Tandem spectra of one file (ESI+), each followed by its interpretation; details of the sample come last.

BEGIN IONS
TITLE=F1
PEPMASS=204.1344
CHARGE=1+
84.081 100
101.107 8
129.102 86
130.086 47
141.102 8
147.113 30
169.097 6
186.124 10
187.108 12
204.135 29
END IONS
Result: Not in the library, but it fragments like N2-Formyl Lysine (NCCCCC(N=CO)C(=O)O) offset by +29.0265 = +CH3N. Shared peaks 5, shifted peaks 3. Likely C8H17N3O3, observed as [M+H]+. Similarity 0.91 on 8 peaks. tR 0.6 min.
Annotated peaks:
m/z 204.135 C8H18N3O3+ precursor
m/z 187.108 C8H15N2O3+ (loss of NH3)
m/z 186.124 C8H16N3O2+ (loss of H2O)
m/z 169.097 C8H13N2O2+ (loss of H2O + NH3)
m/z 147.113 C6H15N2O2+ (loss of C2H3NO)
m/z 141.102 C7H13N2O+ (loss of CH5NO2)
m/z 130.086 C6H12NO2+ (loss of C2H6N2O)
m/z 129.102 C6H13N2O+ (loss of C2H5NO2)
m/z 101.107 C5H13N2+
m/z 84.081 C5H10N+

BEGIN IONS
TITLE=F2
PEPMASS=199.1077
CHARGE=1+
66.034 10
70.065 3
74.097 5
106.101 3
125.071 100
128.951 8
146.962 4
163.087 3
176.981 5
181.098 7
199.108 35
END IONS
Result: C9H15N2O3+; most likely C9H14N2O3 as [M+H]+. No structure assigned. Estimated probability 0.86. tR 0.7 min.
Annotated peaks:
m/z 199.108 C9H15N2O3+ precursor
m/z 181.098 C9H13N2O2+ (loss of H2O)
m/z 125.071 C6H9N2O+ (loss of C3H6O2)
m/z 74.097 C4H12N+
m/z 66.034 C4H4N+

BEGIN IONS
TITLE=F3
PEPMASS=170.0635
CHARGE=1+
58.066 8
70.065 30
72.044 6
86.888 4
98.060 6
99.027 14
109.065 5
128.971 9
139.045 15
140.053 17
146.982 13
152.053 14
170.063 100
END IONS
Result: The ion is C8H12NOS+. Estimated probability 0.96. tR 0.7 min.
Annotated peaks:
m/z 170.063 C8H12NOS+ precursor
m/z 152.053 C8H10NS+ (loss of H2O)
m/z 140.053 C7H10NS+ (loss of CH2O)
m/z 139.045 C7H9NS+•
m/z 109.065 C7H9O+ (loss of CH3NS)
m/z 99.027 C5H7S+ (loss of C3H5NO)
m/z 98.060 C5H8NO+ (loss of C3H4S)
m/z 72.044 C3H6NO+ (loss of C5H6S)
m/z 70.065 C4H8N+ (loss of C4H4OS)
m/z 58.066 C3H8N+

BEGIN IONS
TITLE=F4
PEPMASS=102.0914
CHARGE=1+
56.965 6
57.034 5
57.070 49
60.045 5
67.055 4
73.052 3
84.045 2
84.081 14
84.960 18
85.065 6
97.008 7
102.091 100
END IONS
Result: The ion is C5H12NO+. Estimated probability 1.00. tR 0.7 min.
Annotated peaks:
m/z 102.091 C5H12NO+ precursor
m/z 85.065 C5H9O+ (loss of NH3)
m/z 84.081 C5H10N+ (loss of H2O)
m/z 67.055 C5H7+ (loss of H2O + NH3)
m/z 60.045 C2H6NO+ (loss of C3H6)
m/z 57.070 C4H9+ (loss of CH3NO)
m/z 57.034 C3H5O+ (loss of C2H7N)

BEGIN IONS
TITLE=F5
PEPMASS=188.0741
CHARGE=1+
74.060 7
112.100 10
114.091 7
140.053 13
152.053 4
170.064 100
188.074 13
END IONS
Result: The ion is C8H14NO2S+. Likely class: Azoles. Estimated probability 1.00. tR 0.7 min.
Annotated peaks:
m/z 188.074 C8H14NO2S+ precursor
m/z 170.064 C8H12NOS+ (loss of H2O)
m/z 140.053 C7H10NS+ (loss of CH4O2)
m/z 114.091 C6H12NO+ (loss of C2H2OS)
m/z 74.060 C3H8NO+

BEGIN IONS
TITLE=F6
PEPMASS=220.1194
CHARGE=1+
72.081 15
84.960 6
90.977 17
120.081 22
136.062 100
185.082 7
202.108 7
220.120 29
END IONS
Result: The ion is C10H14N5O+. Likely class: Imidazopyrimidines. Estimated probability 1.00. tR 0.8 min.
Annotated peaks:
m/z 220.120 C10H14N5O+ precursor
m/z 202.108 C10H12N5+ (loss of H2O)
m/z 185.082 C10H9N4+ (loss of H2O + NH3)
m/z 136.062 C5H6N5+ (loss of C5H8O)
m/z 120.081 C8H10N+
m/z 72.081 C4H10N+

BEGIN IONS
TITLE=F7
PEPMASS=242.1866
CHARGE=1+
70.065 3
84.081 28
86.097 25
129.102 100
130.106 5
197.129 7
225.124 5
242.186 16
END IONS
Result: The ion is C12H24N3O2+. Likely class: Carboxylic acids and derivatives. Estimated probability 0.98. tR 1.0 min.
Annotated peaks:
m/z 242.186 C12H24N3O2+ precursor
m/z 197.129 C10H17N2O2+ (loss of C2H7N)
m/z 129.102 C6H13N2O+
m/z 86.097 C5H12N+
m/z 84.081 C5H10N+
Candidates, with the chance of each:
isoleucyl-lysine, CCC(C)C(N)C(=O)NC(CCCCN)C(=O)O as [M+H-H2O]+ 0.09
3-(4-aminobutyl)-6-(2-methylpropyl)piperazine-2,5-dione, CC(C)CC1NC(=O)C(CCCCN)NC1=O as [M+H]+ 0.08
other 0.83

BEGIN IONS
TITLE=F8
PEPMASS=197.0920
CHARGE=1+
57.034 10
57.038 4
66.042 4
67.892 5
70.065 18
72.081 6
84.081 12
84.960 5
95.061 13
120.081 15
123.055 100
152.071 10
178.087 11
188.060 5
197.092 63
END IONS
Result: The ion is C9H13N2O3+. Estimated probability 0.98. tR 1.1 min.
Annotated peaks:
m/z 197.092 C9H13N2O3+ precursor
m/z 152.071 C8H10NO2+ (loss of CH3NO)
m/z 123.055 C6H7N2O+ (loss of C3H6O2)
m/z 120.081 C8H10N+ (loss of CH3NO3)
m/z 95.061 C5H7N2+
m/z 84.081 C5H10N+
m/z 72.081 C4H10N+
m/z 70.065 C4H8N+
m/z 57.034 C3H5O+

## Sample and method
Source: Pseudomonas psychrophila
Instrument: Q Exactive
Preparation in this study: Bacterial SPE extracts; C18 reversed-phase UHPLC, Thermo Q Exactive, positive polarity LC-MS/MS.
Method: C18 RP, positive, Q Exactive
Data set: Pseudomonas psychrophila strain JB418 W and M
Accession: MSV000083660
